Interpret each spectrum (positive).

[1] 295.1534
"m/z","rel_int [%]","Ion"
"278.146","11",""
"277.211","5",""
"277.143","100","C16H21O4+ (H2O lost)"
"259.132","23","C16H19O3+ (2 H2O lost)"
"249.148","34","C15H21O3+ (CH2O2 lost)"
"241.122","9","C16H17O2+ (3 H2O lost)"
"231.137","36","C15H19O2+ (CH2O2 + H2O lost)"
"207.065","30","C11H11O4+ (C5H12O lost)"
"203.070","7",""
"193.085","5","C11H13O3+"
"193.049","12","C10H9O4+"
"191.070","19","C11H11O3+"
"189.091","6","C12H13O2+"
"189.054","4",""
"181.085","24","C10H13O3+"
"181.049","18","C9H9O4+"
"175.075","12","C11H11O2+"
"165.054","15","C9H9O3+"
"163.075","12","C10H11O2+"
"138.063","4",""
"137.059","75","C8H9O2+"
"111.080","4","C7H11O+"
"109.101","4","C8H13+"
"107.085","7","C8H11+"
"95.085","6","C7H11+"
"83.085","6","C6H11+"
"81.070","5","C6H9+"
"69.070","8","C5H9+"
What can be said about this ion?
Likely formula C16H22O5 ([M+H]+, ion C16H23O5+). Estimated probability 0.98. tR 4.8 min.

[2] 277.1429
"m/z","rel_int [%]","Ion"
"277.143","85","precursor"
"259.132","22","C16H19O3+ (H2O lost)"
"249.148","13","C15H21O3+ (CO lost)"
"241.122","9","C16H17O2+ (2 H2O lost)"
"231.137","31","C15H19O2+ (CH2O2 lost)"
"207.065","36","C11H11O4+ (C5H10 lost)"
"203.070","10","C12H11O3+ (C4H10O lost)"
"193.085","6","C11H13O3+ (C5H8O lost)"
"193.049","5","C10H9O4+ (C6H12 lost)"
"191.070","24","C11H11O3+ (C5H10O lost)"
"189.091","7","C12H13O2+ (C4H8O2 lost)"
"189.054","5","C11H9O3+ (C5H12O lost)"
"181.049","19","C9H9O4+ (C7H12 lost)"
"175.075","15","C11H11O2+"
"165.054","5","C9H9O3+"
"163.075","11","C10H11O2+"
"161.059","5","C10H9O2+"
"151.039","6","C8H7O3+"
"138.063","5",""
"137.059","100","C8H9O2+"
"111.080","7","C7H11O+"
"109.101","6","C8H13+"
"107.085","10","C8H11+"
"95.085","10","C7H11+"
"83.085","7","C6H11+"
"81.070","6","C6H9+"
"69.070","9","C5H9+"
"55.054","6","C4H7+"
Annotation?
Ion formula C16H21O4+; adduct and structure open. Estimated probability 1.00. May be an in-source fragment of scan 1. tR 4.8 min.

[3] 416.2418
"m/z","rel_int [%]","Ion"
"416.243","94","precursor"
"398.229","37",""
"380.221","30","C24H30NO3+ (2 H2O lost)"
"370.237","50","C23H32NO3+ (CH2O2 lost)"
"354.206","14","C22H28NO3+ (C2H6O2 lost)"
"336.195","20","C22H26NO2+ (C2H8O3 lost)"
"326.210","15","C21H28NO2+ (C3H6O3 lost)"
"229.195","36","C17H25+"
"227.179","25","C17H23+"
"213.163","21","C16H21+"
"210.112","55","C11H16NO3+"
"201.163","29","C15H21+"
"188.055","100","C7H10NO5+"
"173.132","47","C13H17+"
"170.044","40","C7H8NO4+"
"166.086","30","C9H12NO2+"
"161.132","19","C12H17+"
"159.116","28","C12H15+"
"157.101","14","C12H13+"
"152.034","48","C7H6NO3+"
"138.055","15","C7H8NO2+"
"135.044","20","C8H7O2+"
"111.080","28","C7H11O+"
"105.070","20","C8H9+"
"102.055","31","C4H8NO2+"
"84.044","40","C4H6NO+"
"83.049","14","C5H7O+"
"81.070","19","C6H9+"
Which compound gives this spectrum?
Likely formula C24H33NO5 ([M+H]+, ion C24H34NO5+). Estimated probability 0.98. tR 4.9 min.

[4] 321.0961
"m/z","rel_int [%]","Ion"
"321.096","100","precursor"
"304.089","4",""
"303.086","41","C16H15O6+ (H2O lost)"
"289.070","8","C15H13O6+ (CH4O lost)"
"275.091","8","C15H15O5+ (CH2O2 lost)"
"271.060","13","C15H11O5+ (CH6O2 lost)"
"262.078","7",""
"261.075","92","C14H13O5+ (C2H4O2 lost)"
"247.059","8","C13H11O5+ (C3H6O2 lost)"
"244.069","5",""
"243.065","55","C14H11O4+ (C2H6O3 lost)"
"229.049","15","C13H9O4+ (C3H8O3 lost)"
"219.065","5","C12H11O4+"
"215.070","15","C13H11O3+"
"197.044","43","C9H9O5+"
"191.070","10","C11H11O3+"
"179.034","48","C9H7O4+"
"170.053","4",""
"169.049","90","C8H9O4+"
"165.018","4","C8H5O4+"
"155.034","35","C7H7O4+"
"151.039","57","C8H7O3+"
"141.054","17","C7H9O3+"
"137.023","7","C7H5O3+"
"135.044","5","C8H7O2+"
"127.039","17","C6H7O3+"
"109.028","26","C6H5O2+"
"95.085","4","C7H11+"
Identity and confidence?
Ion formula C16H17O7+; adduct and structure open. Likely class: Benzopyrans. Estimated probability 1.00. tR 4.9 min.

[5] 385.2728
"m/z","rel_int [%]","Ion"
"385.273","100","precursor"
"368.266","13",""
"367.262","72","C25H35O2+ (H2O lost)"
"349.252","28","C25H33O+ (2 H2O lost)"
"337.252","14","C24H33O+ (CH4O2 lost)"
"321.257","12","C24H33+ (CH2O2 + H2O lost)"
"231.138","24","C15H19O2+"
"215.179","19","C16H23+"
"213.127","16","C15H17O+"
"201.163","16","C15H21+"
"185.132","18","C14H17+"
"163.148","13","C12H19+"
"161.132","13","C12H17+"
"159.116","13","C12H15+"
"151.075","12","C9H11O2+"
"149.132","14","C11H17+"
"147.117","21","C11H15+"
"145.101","11","C11H13+"
"135.117","25","C10H15+"
"133.101","16","C10H13+"
"121.101","21","C9H13+"
"119.085","19","C9H11+"
"109.101","18","C8H13+"
"107.085","27","C8H11+"
"105.070","12","C8H9+"
"95.085","30","C7H11+"
"93.070","17","C7H9+"
"81.070","20","C6H9+"
Best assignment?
Ion formula C25H37O3+; adduct and structure open. Estimated probability 1.00. tR 4.9 min.

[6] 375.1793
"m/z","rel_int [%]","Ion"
"357.169","59","C21H25O5+ (H2O lost)"
"348.135","12",""
"332.157","12",""
"331.153","100","C19H23O5+ (C2H4O lost)"
"319.133","17",""
"313.179","47","C20H25O3+ (CH2O3 lost)"
"313.143","20","C19H21O4+ (C2H6O2 lost)"
"311.163","45","C20H23O3+ (CH2O2 + H2O lost)"
"301.106","10","C17H17O5+ (C4H10O lost)"
"295.168","16","C20H23O2+ (CH4O4 lost)"
"290.057","10",""
"286.151","11",""
"285.148","99","C18H21O3+ (C3H6O3 lost)"
"271.169","11","C18H23O2+"
"269.153","11","C18H21O2+"
"267.138","21","C18H19O2+"
"257.153","11","C17H21O2+"
"257.117","10","C16H17O3+"
"243.138","10","C16H19O2+"
"229.122","11","C15H17O2+"
"165.090","13","C10H13O2+"
"163.075","10","C10H11O2+"
"111.080","28","C7H11O+"
"107.085","12","C8H11+"
"95.085","11","C7H11+"
"83.049","12","C5H7O+"
"55.054","12","C4H7+"
"55.018","10","C3H3O+"
Which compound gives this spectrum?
Ion formula C21H27O6+; adduct and structure open. Estimated probability 1.00. tR 5.0 min.

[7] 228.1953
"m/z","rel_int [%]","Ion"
"228.196","19","precursor"
"211.169","14","C13H23O2+ (NH3 lost)"
"193.158","39","C13H21O+ (H2O + NH3 lost)"
"175.148","77","C13H19+ (2 H2O + NH3 lost)"
"151.148","12","C11H19+ (C2H7NO2 lost)"
"149.132","8","C11H17+ (C2H9NO2 lost)"
"147.117","12","C11H15+ (C2H11NO2 lost)"
"137.096","10",""
"135.117","7","C10H15+ (C3H11NO2 lost)"
"133.101","20","C10H13+ (C3H13NO2 lost)"
"123.117","9","C9H15+"
"123.080","6","C8H11O+"
"121.101","6","C9H13+"
"119.085","18","C9H11+"
"111.080","12","C7H11O+"
"109.101","69","C8H13+"
"107.085","8","C8H11+"
"97.101","33","C7H13+"
"97.065","11","C6H9O+"
"95.085","100","C7H11+"
"93.070","11","C7H9+"
"85.065","7","C5H9O+"
"83.085","44","C6H11+"
"81.070","43","C6H9+"
"71.049","6","C4H7O+"
"69.070","22","C5H9+"
"67.054","27","C5H7+"
"55.054","15","C4H7+"
Annotation?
Ion formula C13H26NO2+; adduct and structure open. Likely class: Fatty Acyls. Estimated probability 1.00. tR 5.0 min.

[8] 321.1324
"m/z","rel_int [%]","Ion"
"321.133","3","precursor"
"303.085","4",""
"280.126","8",""
"279.122","100","C15H19O5+ (C2H2O lost)"
"262.115","4",""
"261.112","55","C15H17O4+ (C2H4O2 lost)"
"261.077","6",""
"243.101","17","C15H15O3+ (C2H6O3 lost)"
"243.065","3",""
"233.117","8","C14H17O3+ (C3H4O3 lost)"
"219.101","5","C13H15O3+"
"215.106","10","C14H15O2+"
"201.091","5","C13H13O2+"
"193.049","5","C10H9O4+"
"191.034","4",""
"189.054","4",""
"187.111","3",""
"179.034","3",""
"169.049","5","C8H9O4+"
"165.054","3",""
"163.039","3",""
"151.039","4",""
"121.101","4",""
"109.101","4",""
"99.080","8","C6H11O+"
"95.085","3",""
"81.070","7","C6H9+"
"69.070","6","C5H9+"
Annotation?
Likely formula C17H20O6 ([M+H]+, ion C17H21O6+). Estimated probability 0.96. tR 5.0 min.

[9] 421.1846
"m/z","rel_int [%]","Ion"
"421.183","15","precursor"
"403.173","21","C22H27O7+ (H2O lost)"
"385.162","15",""
"371.147","15","C21H23O6+ (CH6O2 lost)"
"361.164","22","C20H25O6+ (C2H4O2 lost)"
"353.137","45","C21H21O5+ (CH8O3 lost)"
"345.132","14","C19H21O6+ (C3H8O2 lost)"
"343.153","41","C20H23O5+ (C2H6O3 lost)"
"327.121","20","C19H19O5+ (C3H10O3 lost)"
"325.143","25","C20H21O4+ (C2H8O4 lost)"
"301.143","17","C18H21O4+"
"297.074","17",""
"287.127","14","C17H19O4+"
"277.070","24","C14H13O6+"
"273.112","22","C16H17O4+"
"261.075","55","C14H13O5+"
"243.101","15","C15H15O3+"
"233.081","17","C13H13O4+"
"217.050","15","C12H9O4+"
"207.099","26",""
"205.085","19","C12H13O3+"
"177.088","34",""
"111.080","100","C7H11O+"
"83.049","64","C5H7O+"
"69.070","23","C5H9+"
"69.033","16","C4H5O+"
"55.054","24","C4H7+"
"55.018","30","C3H3O+"
Identity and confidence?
Likely formula C22H28O8 ([M+H]+, ion C22H29O8+). Estimated probability 0.70. tR 5.0 min.

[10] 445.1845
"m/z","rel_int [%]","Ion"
"445.185","100","precursor"
"427.281","7",""
"427.174","24","C24H27O7+ (H2O lost)"
"413.159","23","C23H25O7+ (CH4O lost)"
"402.161","6",""
"401.158","44","C22H25O7+ (C2H4O lost)"
"385.164","13","C22H25O6+ (C2H4O2 lost)"
"383.147","10",""
"357.169","7","C21H25O5+ (C3H4O3 lost)"
"345.132","11","C19H21O6+"
"343.153","9","C20H23O5+"
"341.138","28","C20H21O5+"
"339.158","7","C21H23O4+"
"329.101","6","C18H17O6+"
"327.122","28","C19H19O5+"
"325.142","17","C20H21O4+"
"323.127","7","C20H19O4+"
"313.107","21","C18H17O5+"
"309.148","7","C20H21O3+"
"297.148","21","C19H21O3+"
"285.183","14","C19H25O2+"
"285.112","31","C17H17O4+"
"285.076","7","C16H13O5+"
"267.174","6","C19H23O+"
"111.080","30","C7H11O+"
"83.049","6","C5H7O+"
"55.054","7","C4H7+"
"55.018","11","C3H3O+"
What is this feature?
Ion formula C24H29O8+; adduct and structure open. Estimated probability 1.00. tR 5.0 min.

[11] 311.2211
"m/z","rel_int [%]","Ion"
"293.211","64","C18H29O3+ (H2O lost)"
"275.200","100","C18H27O2+ (2 H2O lost)"
"257.190","31","C18H25O+ (3 H2O lost)"
"247.205","25","C17H27O+ (CH2O2 + H2O lost)"
"229.195","24",""
"179.106","79","C11H15O2+"
"177.127","53","C12H17O+"
"167.106","24","C10H15O2+"
"161.096","37","C11H13O+"
"159.116","37",""
"151.111","21","C10H15O+"
"149.132","23","C11H17+"
"149.096","22","C10H13O+"
"141.091","76","C8H13O2+"
"135.117","19","C10H15+"
"133.101","57","C10H13+"
"131.085","19","C10H11+"
"127.112","33","C8H15O+"
"121.101","22","C9H13+"
"119.085","16","C9H11+"
"107.085","17","C8H11+"
"99.080","83","C6H11O+"
"95.085","19","C7H11+"
"93.070","22","C7H9+"
"91.054","16","C7H7+"
"81.070","28","C6H9+"
"71.085","66","C5H11+"
"67.054","23","C5H7+"
Which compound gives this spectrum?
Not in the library, but it fragments like FA 18:2;O offset by +13.9793 = +O -H2. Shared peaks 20, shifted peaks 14. Likely C18H30O4, observed as [M+H]+. The link is tentative. tR 5.1 min.

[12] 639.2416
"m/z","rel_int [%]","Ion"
"639.242","66","precursor"
"597.232","32","C32H37O11+ (C2H2O lost)"
"579.221","73","C32H35O10+ (C2H4O2 lost)"
"561.211","40","C32H33O9+ (C2H6O3 lost)"
"551.227","52","C31H35O9+ (C3H4O3 lost)"
"537.211","89","C30H33O9+"
"520.205","19",""
"519.201","100","C30H31O8+"
"509.216","45","C29H33O8+"
"501.191","51","C30H29O7+"
"495.201","22","C28H31O8+"
"491.206","76","C29H31O7+"
"483.176","20",""
"477.191","37","C28H29O7+"
"473.195","63","C29H29O6+"
"463.211","32","C28H31O6+"
"459.187","20","C21H31O11+"
"455.184","18","C29H27O5+"
"449.199","27",""
"431.193","20",""
"423.143","19","C24H23O7+"
"405.130","23",""
"389.138","23","C24H21O5+"
"361.143","28","C23H21O4+"
"259.096","97","C15H15O4+"
"81.070","24","C6H9+"
"69.070","19","C5H9+"
"69.033","20",""
Annotation?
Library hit: CC(=O)OC1(C)C(=O)C2=COC3(C=C2C(=C2C(=O)C(C)(OC(C)=O)C(=O)C4=COC5(CCCC(C)O5)CC42)C1=O)CCCC(C)O3; C34H38O12; [M+H]+. Regioisomers cannot be ruled out by MS2. tR 5.1 min.

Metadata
Species: Alternaria
Instrument: Q Exactive
Method: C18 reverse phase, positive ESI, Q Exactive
Material: fungal culture extract
Extract: ethyl acetate
Time: 3 weeks
Study: Chemical and Genetic Fungal Diversity
Keywords: LCMS, ALTERNARIA
